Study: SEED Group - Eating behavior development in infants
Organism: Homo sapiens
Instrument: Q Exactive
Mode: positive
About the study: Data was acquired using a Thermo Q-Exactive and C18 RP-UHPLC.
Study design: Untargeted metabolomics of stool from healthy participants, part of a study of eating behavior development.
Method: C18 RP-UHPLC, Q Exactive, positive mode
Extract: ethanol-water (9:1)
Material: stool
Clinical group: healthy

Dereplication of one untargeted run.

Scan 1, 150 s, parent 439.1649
peak_list = [(55.018,12,"C3H3O+"),(60.045,45,"C2H6NO+"),(104.053,6,"C4H10NS+"),(130.065,100,"C9H8N+"),(131.081,6,"C5H11N2O2+"),(132.044,8,"C8H6NO+"),(150.058,7,"C5H12NO2S+"),(157.076,17,"C10H9N2+"),(158.060,12,"C10H8NO+"),(175.087,17,"C10H11N2O+"),(185.071,7),(227.081,31),(255.076,26),(262.118,21,"C13H16N3O3+"),(272.103,6,"C14H14N3O3+"),(273.086,9),(290.113,21,"C14H16N3O4+"),(334.121,10,"C16H20N3O3S+")]
Interpretation: Likely formula C19H26N4O6S ([M+H]+, ion C19H27N4O6S+). Class: Carboxylic acids and derivatives.
Candidates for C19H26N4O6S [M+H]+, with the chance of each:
CSCCC(NC(=O)C(CC1(O)C=Nc2ccccc21)NC(=O)C(N)CO)C(=O)O (in silico) (0.12)
none of these (0.88)

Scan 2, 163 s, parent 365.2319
peak_list = [(81.070,18,"C6H9+"),(84.081,7),(93.070,7,"C7H9+"),(105.070,19,"C8H9+"),(107.085,6,"C8H11+"),(119.085,12,"C9H11+"),(131.085,7,"C10H11+"),(145.101,7,"C11H13+"),(147.117,100,"C11H15+"),(157.101,6,"C12H13+"),(175.112,6,"C12H15O+"),(251.179,19,"C19H23+"),(269.189,33,"C19H25O+ (C2H8O4 lost)"),(293.189,8,"C21H25O+ (H8O4 lost)"),(311.200,20,"C21H27O2+ (3 H2O lost)"),(329.211,35,"C21H29O3+ (2 H2O lost)"),(347.222,29,"C21H31O4+ (H2O lost)"),(365.236,15,"precursor")]
Interpretation: The ion is C21H33O5+.

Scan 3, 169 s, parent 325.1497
peak_list = [(69.070,8,"C5H9+"),(84.044,3),(123.092,3),(131.070,3),(165.074,2),(169.097,22,"C8H13N2O2+"),(178.061,3),(194.056,14,"C8H8N3O3+"),(195.040,5,"C8H7N2O4+"),(196.108,7,"C9H14N3O2+"),(197.092,22,"C9H13N2O3+"),(206.056,21,"C9H8N3O3+"),(220.072,3),(262.118,100,"C13H16N3O3+ (CH5NO2 lost)"),(263.122,7),(290.113,3),(308.123,25,"C14H18N3O5+ (NH3 lost)"),(325.151,3,"precursor")]
Interpretation: The ion is C14H21N4O5+. Class: Carboxylic acids and derivatives.

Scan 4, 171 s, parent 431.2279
peak_list = [(70.065,100,"C4H8N+"),(85.028,18,"C4H5O2+"),(86.096,7,"C5H12N+"),(87.044,6,"C4H7O2+"),(89.060,10),(130.086,5,"C6H12NO2+"),(133.086,5),(157.076,14,"C10H9N2+"),(159.092,8,"C10H11N2+"),(175.086,21,"C10H11N2O+"),(185.071,10,"C11H9N2O+"),(251.127,5,"C14H19O4+"),(272.139,16,"C15H18N3O2+"),(300.133,12,"C16H18N3O3+"),(316.165,44,"C17H22N3O3+"),(334.176,5,"C17H24N3O4+ (C5H7NO lost)"),(413.218,5,"C22H29N4O4+ (H2O lost)"),(431.225,18,"precursor")]
Interpretation: Likely formula C22H30N4O5 ([M+H]+, ion C22H31N4O5+). Class: Carboxylic acids and derivatives.

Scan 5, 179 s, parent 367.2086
peak_list = [(70.065,8,"C4H8N+"),(84.081,9,"C5H10N+"),(86.096,9,"C5H12N+"),(112.087,6,"C5H10N3+"),(151.087,4,"C8H11N2O+"),(167.081,14,"C8H11N2O2+"),(173.128,7,"C8H17N2O2+"),(177.066,6,"C9H9N2O2+"),(195.076,20,"C9H11N2O3+"),(208.119,5,"C9H14N5O+"),(219.088,13,"C10H11N4O2+"),(254.125,47,"C10H16N5O3+"),(262.155,88,"C14H20N3O2+"),(263.158,7),(290.149,4,"C15H20N3O3+ (CH7N3O lost)"),(308.160,60,"C15H22N3O4+ (CH5N3 lost)"),(309.163,5),(367.209,100,"precursor")]
Interpretation: Formula only (level 4): C16H26N6O4, [M+H]+.

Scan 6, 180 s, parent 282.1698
peak_list = [(69.070,2),(70.065,2),(72.081,2),(84.081,3,"C5H10N+"),(89.060,16),(95.086,2),(120.081,3,"C8H10N+"),(133.086,7),(182.050,4),(194.049,3),(220.133,4,"C13H18NO2+ (C2H6O2 lost)"),(235.950,2),(258.968,2),(264.091,22),(264.159,52,"C15H22NO3+ (H2O lost)"),(265.092,2),(265.162,4),(282.169,100,"precursor")]
Interpretation: The ion is C15H24NO4+.
Candidates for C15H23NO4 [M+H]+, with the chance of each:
ethyl 4-[bis(2-hydroxypropyl)amino]benzoate, CCOC(=O)c1ccc(N(CC(C)O)CC(C)O)cc1 (0.25)
none of these (0.75)

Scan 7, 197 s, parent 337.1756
peak_list = [(84.081,1),(85.028,1),(86.096,1),(93.070,2),(107.085,1),(124.076,15,"C7H10NO+"),(133.101,1),(135.117,4),(136.076,9,"C8H10NO+"),(164.071,100,"C9H10NO2+"),(165.074,4),(182.081,93,"C9H12NO3+"),(183.085,4),(217.089,2)]
Interpretation: The ion is C17H25N2O5+. This ion alone may not settle the call.

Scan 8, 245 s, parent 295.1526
peak_list = [(93.070,10),(139.075,10),(151.075,10,"C9H11O2+"),(165.091,28),(189.091,21,"C12H13O2+"),(189.127,9,"C13H17O+"),(203.107,15,"C13H15O2+ (C3H8O3 lost)"),(213.127,13,"C15H17O+ (CH6O4 lost)"),(215.107,22,"C14H15O2+ (C2H8O3 lost)"),(216.114,6),(217.122,18,"C14H17O2+ (C2H6O3 lost)"),(226.099,6),(231.138,100,"C15H19O2+ (CH2O2 + H2O lost)"),(232.142,8),(241.122,34,"C16H17O2+ (3 H2O lost)"),(259.132,78,"C16H19O3+ (2 H2O lost)"),(260.136,6),(277.143,43,"C16H21O4+ (H2O lost)")]
Interpretation: Level 3: related to the [M+H]+ ion of Scalesin, C=C1C(=O)OC2C1CCC(=C)C1CCC(O)(CO)C12, with +CH2O (+30.0106 Da). So [M+H]+ of C16H22O5. The link is tentative.

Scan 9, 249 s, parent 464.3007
peak_list = [(76.039,17,"C2H6NO2+"),(81.070,11,"C6H9+"),(89.060,20),(93.070,10,"C7H9+"),(95.085,13,"C7H11+"),(109.101,11,"C8H13+"),(199.133,26,"C11H19O3+"),(209.133,21,"C16H17+"),(227.143,30,"C16H19O+"),(235.148,19,"C18H19+"),(253.158,18,"C18H21O+"),(317.226,41,"C24H29+"),(335.236,100,"C24H31O+"),(353.248,30,"C24H33O2+"),(410.268,24,"C26H36NO3+ (3 H2O lost)"),(428.280,27,"C26H38NO4+ (2 H2O lost)"),(446.291,16,"C26H40NO5+ (H2O lost)"),(464.304,38,"precursor")]
Interpretation: Likely formula C26H41NO6 ([M+H]+, ion C26H42NO6+). Class: Steroids and steroid derivatives.
Candidates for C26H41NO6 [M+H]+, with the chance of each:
7-oxo-glycodeoxycholate, CC(CCC(=O)NCC(=O)O)C1CCC2C3C(=O)CC4CC(O)CCC4(C)C3CC(O)C12C (0.50)
none of these (0.50)

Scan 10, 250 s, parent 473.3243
peak_list = [(73.029,13,"C3H5O2+"),(81.070,11,"C6H9+"),(87.044,14,"C4H7O2+"),(89.060,50),(93.070,8,"C7H9+"),(95.085,11,"C7H11+"),(107.085,12,"C8H11+"),(109.101,9,"C8H13+"),(133.086,27),(133.101,8),(147.117,7,"C11H15+"),(165.091,9,"C10H13O2+"),(177.112,9),(189.164,7,"C14H21+"),(191.107,10,"C12H15O2+"),(199.133,15,"C11H19O3+"),(205.122,8,"C13H17O2+"),(473.323,100,"precursor")]
Interpretation: Likely formula C27H46O5 ([M+Na]+, ion C27H46NaO5+).

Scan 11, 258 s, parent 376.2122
peak_list = [(81.070,8,"C6H9+"),(93.070,9,"C7H9+"),(95.085,9,"C7H11+"),(105.070,6,"C8H9+"),(107.085,7,"C8H11+"),(109.101,5,"C8H13+"),(119.085,7,"C9H11+"),(121.101,6,"C9H13+"),(133.101,6),(149.096,10,"C10H13O+"),(161.133,9,"C12H17+"),(165.091,100,"C10H13O2+"),(177.091,8,"C11H13O2+"),(189.091,7,"C12H13O2+"),(203.106,20,"C13H15O2+"),(205.122,5,"C13H17O2+"),(283.168,12,"C19H23O2+ (C2H7NO3 lost)"),(301.179,15,"C19H25O3+ (C2H5NO2 lost)")]
Interpretation: The ion is C21H30NO5+.

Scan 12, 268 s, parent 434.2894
peak_list = [(81.070,3,"C6H9+"),(91.054,5,"C7H7+"),(93.070,3,"C7H9+"),(105.070,5,"C8H9+"),(107.085,4,"C8H11+"),(117.070,3,"C9H9+"),(119.085,20,"C9H11+"),(123.080,8,"C8H11O+"),(131.085,3,"C10H11+"),(133.101,5),(135.117,5,"C10H15+"),(159.117,15,"C12H15+"),(177.127,14,"C12H17O+"),(183.101,7,"C10H15O3+"),(237.148,10,"C14H21O3+"),(297.169,8,"C16H25O5+"),(357.191,2),(434.290,100,"precursor")]
Interpretation: The ion is C25H40NO5+.
